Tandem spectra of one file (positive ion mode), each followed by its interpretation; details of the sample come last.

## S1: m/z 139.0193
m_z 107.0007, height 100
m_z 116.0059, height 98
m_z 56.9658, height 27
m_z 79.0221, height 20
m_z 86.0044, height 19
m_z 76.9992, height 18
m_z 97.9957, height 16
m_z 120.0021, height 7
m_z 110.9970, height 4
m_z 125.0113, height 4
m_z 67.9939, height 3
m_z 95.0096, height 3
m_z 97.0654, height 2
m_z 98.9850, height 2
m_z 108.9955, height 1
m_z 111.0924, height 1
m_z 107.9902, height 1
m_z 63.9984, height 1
Unknown. tR 8.0 min.

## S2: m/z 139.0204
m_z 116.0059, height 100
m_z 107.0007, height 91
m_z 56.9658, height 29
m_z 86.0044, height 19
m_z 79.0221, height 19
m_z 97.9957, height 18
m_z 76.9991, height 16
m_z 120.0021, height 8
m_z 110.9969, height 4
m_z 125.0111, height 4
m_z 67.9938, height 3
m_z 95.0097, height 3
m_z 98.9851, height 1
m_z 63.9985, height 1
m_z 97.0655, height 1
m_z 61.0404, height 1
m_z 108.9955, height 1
Not annotated. tR 8.1 min.

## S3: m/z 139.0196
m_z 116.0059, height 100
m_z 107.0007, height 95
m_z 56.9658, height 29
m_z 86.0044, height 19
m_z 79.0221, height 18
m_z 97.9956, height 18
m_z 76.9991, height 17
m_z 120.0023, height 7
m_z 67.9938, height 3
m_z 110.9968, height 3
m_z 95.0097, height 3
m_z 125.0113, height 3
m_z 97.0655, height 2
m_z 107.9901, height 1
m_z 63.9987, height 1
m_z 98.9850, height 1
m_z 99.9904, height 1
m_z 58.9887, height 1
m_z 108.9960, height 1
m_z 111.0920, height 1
Unknown. tR 8.5 min.

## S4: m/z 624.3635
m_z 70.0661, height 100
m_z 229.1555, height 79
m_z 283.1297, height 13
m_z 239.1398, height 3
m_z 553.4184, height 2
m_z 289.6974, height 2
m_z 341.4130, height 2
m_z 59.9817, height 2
Not annotated. tR 8.5 min.

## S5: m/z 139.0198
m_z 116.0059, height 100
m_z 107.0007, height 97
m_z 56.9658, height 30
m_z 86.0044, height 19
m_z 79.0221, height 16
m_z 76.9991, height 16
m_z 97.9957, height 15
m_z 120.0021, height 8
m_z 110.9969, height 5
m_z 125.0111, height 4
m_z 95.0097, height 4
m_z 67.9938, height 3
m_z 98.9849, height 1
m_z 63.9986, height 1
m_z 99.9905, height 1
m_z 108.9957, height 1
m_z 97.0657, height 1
Unknown. tR 8.7 min.

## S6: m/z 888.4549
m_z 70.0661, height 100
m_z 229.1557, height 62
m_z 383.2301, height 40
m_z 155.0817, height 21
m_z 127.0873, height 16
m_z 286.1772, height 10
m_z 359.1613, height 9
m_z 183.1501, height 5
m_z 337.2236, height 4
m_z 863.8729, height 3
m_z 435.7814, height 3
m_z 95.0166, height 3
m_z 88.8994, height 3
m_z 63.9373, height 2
No confident match or formula. tR 8.9 min.

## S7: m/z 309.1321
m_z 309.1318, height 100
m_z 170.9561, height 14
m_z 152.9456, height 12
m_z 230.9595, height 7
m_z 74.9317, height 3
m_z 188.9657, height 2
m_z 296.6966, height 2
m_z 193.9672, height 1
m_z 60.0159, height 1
No annotation. tR 8.9 min.

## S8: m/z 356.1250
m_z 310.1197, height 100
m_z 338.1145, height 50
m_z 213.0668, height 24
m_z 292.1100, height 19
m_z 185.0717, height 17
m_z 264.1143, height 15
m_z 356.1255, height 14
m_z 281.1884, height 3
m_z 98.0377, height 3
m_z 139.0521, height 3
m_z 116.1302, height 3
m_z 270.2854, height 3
Ion C18H18N3O5+, likely [M+H]+ of C18H17N3O5; structure open. tR 9.0 min.
Peaks: m/z 356.1255 C18H18N3O5+ precursor; m/z 338.1145 C18H16N3O4+ (loss of H2O); m/z 310.1197 C17H16N3O3+ (loss of CH2O2); m/z 292.1100 C17H14N3O2+ (loss of CH2O2 + H2O); m/z 264.1143 C16H14N3O+ (loss of C2H4O4); m/z 213.0668 C12H9N2O2+ (loss of C6H9NO3); m/z 185.0717 C11H9N2O+ (loss of C7H9NO4)

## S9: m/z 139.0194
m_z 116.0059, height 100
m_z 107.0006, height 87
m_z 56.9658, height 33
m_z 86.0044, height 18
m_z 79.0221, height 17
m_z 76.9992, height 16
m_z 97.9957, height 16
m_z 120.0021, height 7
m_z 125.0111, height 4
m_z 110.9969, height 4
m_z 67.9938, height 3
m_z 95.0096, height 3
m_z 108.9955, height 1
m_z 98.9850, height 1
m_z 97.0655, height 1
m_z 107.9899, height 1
No confident match or formula. tR 9.4 min.

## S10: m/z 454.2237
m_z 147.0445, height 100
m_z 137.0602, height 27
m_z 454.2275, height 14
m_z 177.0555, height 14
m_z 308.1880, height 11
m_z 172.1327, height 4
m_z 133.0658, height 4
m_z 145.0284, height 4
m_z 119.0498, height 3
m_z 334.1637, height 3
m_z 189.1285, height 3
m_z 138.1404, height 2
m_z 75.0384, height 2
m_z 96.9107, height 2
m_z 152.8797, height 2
Tentative composition C26H32NO6+. tR 9.7 min.
Peaks: m/z 454.2275 C26H32NO6+ precursor; m/z 308.1880 C17H26NO4+ (loss of C9H6O2); m/z 177.0555 C10H9O3+; m/z 147.0445 C9H7O2+; m/z 137.0602 C8H9O2+

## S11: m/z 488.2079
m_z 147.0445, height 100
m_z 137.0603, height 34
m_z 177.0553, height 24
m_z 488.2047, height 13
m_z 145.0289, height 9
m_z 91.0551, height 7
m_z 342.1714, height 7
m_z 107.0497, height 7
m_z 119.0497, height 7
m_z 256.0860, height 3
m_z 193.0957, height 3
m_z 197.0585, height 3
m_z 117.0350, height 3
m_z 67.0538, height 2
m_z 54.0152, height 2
Composition C29H30NO6+; not identified further. tR 9.7 min.
Peaks: m/z 488.2047 C29H30NO6+ precursor; m/z 342.1714 C20H24NO4+ (loss of C9H6O2); m/z 177.0553 C10H9O3+; m/z 147.0445 C9H7O2+; m/z 145.0289 C9H5O2+; m/z 137.0603 C8H9O2+; m/z 119.0497 C8H7O+; m/z 107.0497 C7H7O+; m/z 91.0551 C7H7+

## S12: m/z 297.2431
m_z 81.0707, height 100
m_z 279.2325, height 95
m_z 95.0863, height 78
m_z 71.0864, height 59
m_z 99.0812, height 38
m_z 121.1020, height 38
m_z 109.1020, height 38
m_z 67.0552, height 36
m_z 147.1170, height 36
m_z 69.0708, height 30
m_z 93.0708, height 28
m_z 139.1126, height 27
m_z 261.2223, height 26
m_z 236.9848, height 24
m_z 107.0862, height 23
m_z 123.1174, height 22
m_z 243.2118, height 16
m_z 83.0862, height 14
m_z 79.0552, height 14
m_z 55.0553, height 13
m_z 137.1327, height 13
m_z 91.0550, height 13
Composition C18H33O3+; not identified further. tR 9.7 min.
Peaks: m/z 279.2325 C18H31O2+ (loss of H2O); m/z 261.2223 C18H29O+ (loss of 2 H2O); m/z 243.2118 C18H27+ (loss of 3 H2O); m/z 147.1170 C11H15+ (loss of C7H18O3); m/z 139.1126 C9H15O+ (loss of C9H18O2); m/z 137.1327 C10H17+ (loss of C8H16O3); m/z 123.1174 C9H15+ (loss of C9H18O3); m/z 121.1020 C9H13+ (loss of C9H20O3); m/z 109.1020 C8H13+ (loss of C10H20O3); m/z 107.0862 C8H11+ (loss of C10H22O3); m/z 99.0812 C6H11O+ (loss of C12H22O2); m/z 95.0863 C7H11+; m/z 93.0708 C7H9+; m/z 91.0550 C7H7+; m/z 83.0862 C6H11+; m/z 81.0707 C6H9+; m/z 79.0552 C6H7+; m/z 71.0864 C5H11+; m/z 69.0708 C5H9+; m/z 67.0552 C5H7+; m/z 55.0553 C4H7+

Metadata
Organism: Bifidobacterium longum
MS platform: Q Exactive
Sample metadata: strain: ATCC 15697; time: 24 h; method: C18 reverse phase, positive ESI, Q Exactive; treatment: chemical mixture added; extract: methanol-water 1:1
Study: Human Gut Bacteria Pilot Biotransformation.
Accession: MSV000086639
